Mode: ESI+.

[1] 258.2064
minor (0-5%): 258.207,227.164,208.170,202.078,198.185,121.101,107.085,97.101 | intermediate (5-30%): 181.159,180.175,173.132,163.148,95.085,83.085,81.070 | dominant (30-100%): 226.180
Ion formula C14H28NO3+; adduct and structure open. Class: Fatty Acyls. Elutes at 8.4 min.
Peak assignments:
- 258.207 precursor
- 226.180 C13H24NO2+
- 198.185 C12H24NO+
- 181.159 C12H21O+
- 180.175 C12H22N+
- 173.132 C13H17+
- 163.148 C12H19+
- 95.085 C7H11+
- 83.085 C6H11+
- 81.070 C6H9+

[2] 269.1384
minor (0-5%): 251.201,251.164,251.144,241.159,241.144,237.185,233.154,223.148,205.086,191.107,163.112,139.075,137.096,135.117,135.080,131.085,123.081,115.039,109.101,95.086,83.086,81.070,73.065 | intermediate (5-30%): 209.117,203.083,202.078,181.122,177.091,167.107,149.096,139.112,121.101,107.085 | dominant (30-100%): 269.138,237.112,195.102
Ion formula C14H21O5+; adduct and structure open. Elutes at 8.4 min.
Peak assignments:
- 269.138 precursor
- 237.112 C13H17O4+
- 209.117 C12H17O3+
- 205.086 C12H13O3+
- 195.102 C11H15O3+
- 181.122 C11H17O2+
- 177.091 C11H13O2+
- 167.107 C10H15O2+
- 149.096 C10H13O+
- 139.112 C9H15O+
- 109.101 C8H13+
- 107.085 C8H11+

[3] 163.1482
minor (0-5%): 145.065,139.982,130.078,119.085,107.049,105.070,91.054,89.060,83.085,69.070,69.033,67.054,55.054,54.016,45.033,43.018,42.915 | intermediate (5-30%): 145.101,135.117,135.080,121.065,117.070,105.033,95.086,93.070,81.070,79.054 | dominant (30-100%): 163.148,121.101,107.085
Ion formula C12H19+; adduct and structure open. Elutes at 8.5 min.
Peak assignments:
- 163.148 precursor
- 135.117 C10H15+
- 119.085 C9H11+
- 107.085 C8H11+
- 105.070 C8H9+
- 95.086 C7H11+
- 93.070 C7H9+
- 91.054 C7H7+
- 83.085 C6H11+
- 81.070 C6H9+
- 79.054 C6H7+
- 69.070 C5H9+
- 67.054 C5H7+
- 55.054 C4H7+

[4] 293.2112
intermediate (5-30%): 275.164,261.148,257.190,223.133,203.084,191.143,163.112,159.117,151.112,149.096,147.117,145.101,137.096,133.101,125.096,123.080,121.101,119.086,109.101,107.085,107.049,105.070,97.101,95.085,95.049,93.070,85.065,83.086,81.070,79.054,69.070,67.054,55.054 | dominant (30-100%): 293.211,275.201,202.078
Ion formula C18H29O3+; adduct and structure open. Class: Fatty Acyls. Elutes at 8.5 min.
Peak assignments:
- 293.211 precursor
- 275.201 C18H27O2+
- 257.190 C18H25O+
- 223.133 C13H19O3+
- 191.143 C13H19O+
- 163.112 C11H15O+
- 159.117 C12H15+
- 151.112 C10H15O+
- 149.096 C10H13O+
- 147.117 C11H15+
- 145.101 C11H13+
- 137.096 C9H13O+
- 133.101 C10H13+
- 125.096 C8H13O+
- 119.086 C9H11+
- 109.101 C8H13+
- 107.085 C8H11+
- 107.049 C7H7O+
- 105.070 C8H9+
- 97.101 C7H13+
- 95.085 C7H11+
- 95.049 C6H7O+
- 93.070 C7H9+
- 85.065 C5H9O+
- 83.086 C6H11+
- 81.070 C6H9+
- 79.054 C6H7+
- 69.070 C5H9+
- 67.054 C5H7+
- 55.054 C4H7+

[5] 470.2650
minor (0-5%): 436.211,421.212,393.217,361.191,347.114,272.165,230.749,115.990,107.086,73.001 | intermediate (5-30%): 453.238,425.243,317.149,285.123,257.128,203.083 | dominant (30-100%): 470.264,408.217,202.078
Precursor ion composition C26H36N3O5+; no structure assigned. Elutes at 8.3 min.
Peak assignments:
- 470.264 precursor
- 453.238 C26H33N2O5+
- 425.243 C25H33N2O4+
- 421.212 C25H29N2O4+
- 408.217 C25H30NO4+
- 393.217 C24H29N2O3+
- 317.149 C17H21N2O4+
- 285.123 C16H17N2O3+
- 257.128 C15H17N2O2+

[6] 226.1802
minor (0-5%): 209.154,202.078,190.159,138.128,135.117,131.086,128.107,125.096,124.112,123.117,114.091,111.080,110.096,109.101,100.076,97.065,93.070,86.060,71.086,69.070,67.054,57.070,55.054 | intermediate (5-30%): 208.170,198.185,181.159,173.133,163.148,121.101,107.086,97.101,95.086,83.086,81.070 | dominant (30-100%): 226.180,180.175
Ion formula C13H24NO2+; adduct and structure open. Possibly an in-source product of scan 1. Elutes at 8.4 min.
Peak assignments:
- 226.180 precursor
- 209.154 C13H21O2+
- 208.170 C13H22NO+
- 198.185 C12H24NO+
- 190.159 C13H20N+
- 181.159 C12H21O+
- 180.175 C12H22N+
- 173.133 C13H17+
- 163.148 C12H19+
- 138.128 C9H16N+
- 135.117 C10H15+
- 131.086 C10H11+
- 128.107 C7H14NO+
- 125.096 C8H13O+
- 124.112 C8H14N+
- 123.117 C9H15+
- 114.091 C6H12NO+
- 111.080 C7H11O+
- 110.096 C7H12N+
- 109.101 C8H13+
- 107.086 C8H11+
- 100.076 C5H10NO+
- 97.101 C7H13+
- 97.065 C6H9O+
- 95.086 C7H11+
- 93.070 C7H9+
- 86.060 C4H8NO+
- 83.086 C6H11+
- 81.070 C6H9+
- 71.086 C5H11+
- 69.070 C5H9+
- 67.054 C5H7+
- 57.070 C4H9+
- 55.054 C4H7+

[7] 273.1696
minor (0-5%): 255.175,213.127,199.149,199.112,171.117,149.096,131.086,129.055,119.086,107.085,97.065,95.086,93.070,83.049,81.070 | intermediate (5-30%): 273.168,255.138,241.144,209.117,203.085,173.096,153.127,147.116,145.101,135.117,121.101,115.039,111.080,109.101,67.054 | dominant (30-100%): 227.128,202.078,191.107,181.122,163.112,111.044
C14H25O5+; most likely C14H24O5 as [M+H]+. No structure assigned. Elutes at 8.4 min.
Peak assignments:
- 273.168 precursor
- 241.144 C13H21O4+
- 227.128 C12H19O4+
- 209.117 C12H17O3+
- 191.107 C12H15O2+
- 181.122 C11H17O2+
- 173.096 C12H13O+
- 163.112 C11H15O+
- 153.127 C10H17O+
- 149.096 C10H13O+
- 147.116 C11H15+
- 145.101 C11H13+
- 135.117 C10H15+
- 115.039 C5H7O3+
- 111.080 C7H11O+
- 111.044 C6H7O2+
- 109.101 C8H13+
- 67.054 C5H7+

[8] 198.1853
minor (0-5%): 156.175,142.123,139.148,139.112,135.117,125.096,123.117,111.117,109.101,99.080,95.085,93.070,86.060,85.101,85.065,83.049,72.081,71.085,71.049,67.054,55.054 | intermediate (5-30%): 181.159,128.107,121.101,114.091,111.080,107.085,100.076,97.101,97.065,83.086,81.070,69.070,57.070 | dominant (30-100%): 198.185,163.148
Level 3: related to the [M+H-H2O]+ ion of 12-Hydroxy lauric acid, O=C(O)CCCCCCCCCCCO, with +HN -O (-0.9840 Da). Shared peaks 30, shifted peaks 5. That gives C12H24NO+. Reads as O replaced by NH (such as acid to amide). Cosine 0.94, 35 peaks. Elutes at 8.5 min.
Peak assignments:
- 198.185 precursor
- 181.159 C12H21O+
- 163.148 C12H19+
- 142.123 C8H16NO+
- 139.148 C10H19+
- 139.112 C9H15O+
- 135.117 C10H15+
- 128.107 C7H14NO+
- 125.096 C8H13O+
- 123.117 C9H15+
- 114.091 C6H12NO+
- 111.117 C8H15+
- 111.080 C7H11O+
- 109.101 C8H13+
- 107.085 C8H11+
- 100.076 C5H10NO+
- 99.080 C6H11O+
- 97.101 C7H13+
- 97.065 C6H9O+
- 95.085 C7H11+
- 93.070 C7H9+
- 85.101 C6H13+
- 85.065 C5H9O+
- 83.086 C6H11+
- 83.049 C5H7O+
- 81.070 C6H9+
- 72.081 C4H10N+
- 71.085 C5H11+
- 71.049 C4H7O+
- 69.070 C5H9+
- 67.054 C5H7+
- 57.070 C4H9+
- 55.054 C4H7+

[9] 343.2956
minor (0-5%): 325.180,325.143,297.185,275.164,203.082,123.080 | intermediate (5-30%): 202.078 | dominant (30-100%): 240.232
Ion formula C19H39N2O3+; adduct and structure open. Class: Carboxylic acids and derivatives. Elutes at 8.3 min.
Peak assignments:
- 240.232 C15H30NO+

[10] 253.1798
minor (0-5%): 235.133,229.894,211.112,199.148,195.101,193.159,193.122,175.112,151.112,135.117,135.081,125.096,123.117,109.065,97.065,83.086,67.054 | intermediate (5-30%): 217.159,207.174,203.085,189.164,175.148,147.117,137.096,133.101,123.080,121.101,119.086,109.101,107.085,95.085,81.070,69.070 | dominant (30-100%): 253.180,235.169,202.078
Ion formula C15H25O3+; adduct and structure open. Elutes at 8.4 min.
Peak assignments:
- 253.180 precursor
- 235.169 C15H23O2+
- 217.159 C15H21O+
- 207.174 C14H23O+
- 193.122 C12H17O2+
- 189.164 C14H21+
- 175.148 C13H19+
- 175.112 C12H15O+
- 151.112 C10H15O+
- 147.117 C11H15+
- 137.096 C9H13O+
- 133.101 C10H13+
- 125.096 C8H13O+
- 119.086 C9H11+
- 109.101 C8H13+
- 107.085 C8H11+
- 95.085 C7H11+
- 81.070 C6H9+
- 69.070 C5H9+
- 67.054 C5H7+

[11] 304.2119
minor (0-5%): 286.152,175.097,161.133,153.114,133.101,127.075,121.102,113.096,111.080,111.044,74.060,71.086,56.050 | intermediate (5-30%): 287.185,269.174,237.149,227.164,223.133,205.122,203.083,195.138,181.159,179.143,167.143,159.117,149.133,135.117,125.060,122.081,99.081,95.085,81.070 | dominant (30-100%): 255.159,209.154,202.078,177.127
C15H30NO5+; most likely C15H26O5 as [M+NH4]+. No structure assigned. Elutes at 8.5 min.
Peak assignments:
- 287.185 C15H27O5+
- 269.174 C15H25O4+
- 255.159 C14H23O4+
- 237.149 C14H21O3+
- 227.164 C13H23O3+
- 223.133 C13H19O3+
- 209.154 C13H21O2+
- 205.122 C13H17O2+
- 195.138 C12H19O2+
- 181.159 C12H21O+
- 179.143 C12H19O+
- 177.127 C12H17O+
- 167.143 C11H19O+
- 159.117 C12H15+
- 149.133 C11H17+
- 135.117 C10H15+
- 125.060 C7H9O2+
- 111.080 C7H11O+
- 111.044 C6H7O2+
- 99.081 C6H11O+
- 95.085 C7H11+
- 81.070 C6H9+
- 71.086 C5H11+

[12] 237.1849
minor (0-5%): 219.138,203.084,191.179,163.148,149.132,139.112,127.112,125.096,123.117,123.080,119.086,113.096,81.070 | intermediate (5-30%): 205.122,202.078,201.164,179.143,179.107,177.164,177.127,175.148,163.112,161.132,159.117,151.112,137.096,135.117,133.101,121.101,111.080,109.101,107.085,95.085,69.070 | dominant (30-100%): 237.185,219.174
Ion formula C15H25O2+; adduct and structure open. Elutes at 8.5 min.
Peak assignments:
- 237.185 precursor
- 219.174 C15H23O+
- 201.164 C15H21+
- 191.179 C14H23+
- 179.143 C12H19O+
- 179.107 C11H15O2+
- 177.164 C13H21+
- 177.127 C12H17O+
- 175.148 C13H19+
- 163.148 C12H19+
- 163.112 C11H15O+
- 161.132 C12H17+
- 159.117 C12H15+
- 151.112 C10H15O+
- 149.132 C11H17+
- 139.112 C9H15O+
- 137.096 C9H13O+
- 135.117 C10H15+
- 133.101 C10H13+
- 127.112 C8H15O+
- 125.096 C8H13O+
- 123.117 C9H15+
- 119.086 C9H11+
- 113.096 C7H13O+
- 111.080 C7H11O+
- 109.101 C8H13+
- 107.085 C8H11+
- 95.085 C7H11+
- 81.070 C6H9+
- 69.070 C5H9+

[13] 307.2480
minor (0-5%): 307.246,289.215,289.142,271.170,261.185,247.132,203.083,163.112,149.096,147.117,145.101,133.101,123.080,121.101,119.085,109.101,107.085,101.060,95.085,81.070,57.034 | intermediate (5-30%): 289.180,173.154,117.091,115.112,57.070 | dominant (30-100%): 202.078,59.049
C16H35O5+; most likely C16H34O5 as [M+H]+. No structure assigned. Class: Organooxygen compounds. Elutes at 8.4 min.
Structure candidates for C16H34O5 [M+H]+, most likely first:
- 3-[3-[3-(3-butoxypropoxy)propoxy]propoxy]propan-1-ol, CCCCOCCCOCCCOCCCOCCCO, p=22%
- CCCCOCC(C)OCC(C)OCC(C)OCC(C)O, p=13%
- none of these, p=65%
Peak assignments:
- 307.246 precursor
- 173.154 C10H21O2+
- 117.091 C6H13O2+
- 115.112 C7H15O+
- 59.049 C3H7O+
- 57.070 C4H9+

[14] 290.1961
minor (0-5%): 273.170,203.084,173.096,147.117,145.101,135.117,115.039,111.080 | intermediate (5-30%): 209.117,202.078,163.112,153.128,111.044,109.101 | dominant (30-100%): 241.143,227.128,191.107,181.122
Ion formula C14H28NO5+; adduct and structure open. Elutes at 8.4 min.
Peak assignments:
- 241.143 C13H21O4+
- 227.128 C12H19O4+
- 209.117 C12H17O3+
- 191.107 C12H15O2+
- 181.122 C11H17O2+
- 163.112 C11H15O+
- 153.128 C10H17O+
- 111.044 C6H7O2+
- 109.101 C8H13+

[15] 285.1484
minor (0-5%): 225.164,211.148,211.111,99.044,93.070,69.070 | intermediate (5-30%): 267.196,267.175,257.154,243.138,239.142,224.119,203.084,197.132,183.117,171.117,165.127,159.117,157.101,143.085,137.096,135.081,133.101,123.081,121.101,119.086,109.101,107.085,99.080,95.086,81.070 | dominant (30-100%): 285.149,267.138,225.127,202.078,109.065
Ion formula C18H21O3+; adduct and structure open. Elutes at 8.5 min.
Peak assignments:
- 285.149 precursor
- 267.138 C18H19O2+
- 257.154 C17H21O2+
- 243.138 C16H19O2+
- 239.142 C17H19O+
- 225.127 C16H17O+
- 211.148 C16H19+
- 211.111 C15H15O+
- 197.132 C15H17+
- 183.117 C14H15+
- 171.117 C13H15+
- 165.127 C11H17O+
- 159.117 C12H15+
- 157.101 C12H13+
- 143.085 C11H11+
- 137.096 C9H13O+
- 135.081 C9H11O+
- 133.101 C10H13+
- 119.086 C9H11+
- 109.101 C8H13+
- 109.065 C7H9O+
- 107.085 C8H11+
- 99.080 C6H11O+
- 99.044 C5H7O2+
- 95.086 C7H11+
- 93.070 C7H9+
- 81.070 C6H9+
- 69.070 C5H9+

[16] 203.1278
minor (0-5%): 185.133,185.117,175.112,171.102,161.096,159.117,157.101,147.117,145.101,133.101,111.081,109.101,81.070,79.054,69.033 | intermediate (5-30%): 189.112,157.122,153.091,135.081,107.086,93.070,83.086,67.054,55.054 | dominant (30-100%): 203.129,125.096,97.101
Ion formula C10H19O4+; adduct and structure open. May be an in-source fragment. Elutes at 8.5 min.
Peak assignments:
- 203.129 precursor
- 189.112 C9H17O4+
- 171.102 C9H15O3+
- 157.122 C9H17O2+
- 153.091 C9H13O2+
- 135.081 C9H11O+
- 125.096 C8H13O+
- 107.086 C8H11+
- 97.101 C7H13+
- 93.070 C7H9+
- 83.086 C6H11+
- 67.054 C5H7+
- 55.054 C4H7+

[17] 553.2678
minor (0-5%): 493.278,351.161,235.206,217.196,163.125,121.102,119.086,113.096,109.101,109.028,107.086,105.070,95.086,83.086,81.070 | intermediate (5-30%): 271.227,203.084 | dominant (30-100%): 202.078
Formula only (level 4): C23H38F2N4O9, [M+H]+. Elutes at 8.3 min.
Peak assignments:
- 271.227 C16H31O3+

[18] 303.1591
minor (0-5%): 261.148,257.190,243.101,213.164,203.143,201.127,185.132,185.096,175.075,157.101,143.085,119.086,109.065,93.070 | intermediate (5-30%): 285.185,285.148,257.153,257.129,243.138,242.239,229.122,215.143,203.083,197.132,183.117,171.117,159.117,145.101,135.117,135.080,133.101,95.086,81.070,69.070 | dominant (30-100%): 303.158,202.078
Ion formula C18H23O4+; adduct and structure open. Elutes at 8.2 min.
Peak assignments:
- 303.158 precursor
- 285.148 C18H21O3+
- 261.148 C16H21O3+
- 257.153 C17H21O2+
- 243.138 C16H19O2+
- 243.101 C15H15O3+
- 229.122 C15H17O2+
- 215.143 C15H19O+
- 213.164 C16H21+
- 203.143 C14H19O+
- 201.127 C14H17O+
- 197.132 C15H17+
- 185.132 C14H17+
- 185.096 C13H13O+
- 183.117 C14H15+
- 175.075 C11H11O2+
- 171.117 C13H15+
- 159.117 C12H15+
- 157.101 C12H13+
- 145.101 C11H13+
- 143.085 C11H11+
- 135.117 C10H15+
- 135.080 C9H11O+
- 133.101 C10H13+
- 119.086 C9H11+
- 109.065 C7H9O+
- 95.086 C7H11+
- 93.070 C7H9+
- 81.070 C6H9+
- 69.070 C5H9+

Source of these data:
Listed for the study as a whole: Synechococcus, environmental samples
Acquired on: Orbitrap Exploris 480
Method: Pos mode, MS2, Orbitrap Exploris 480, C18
Material: DOM extract with high algal extract (45 ug)
Study: DOM Interlab Ring Trial LCMS - Lab 26
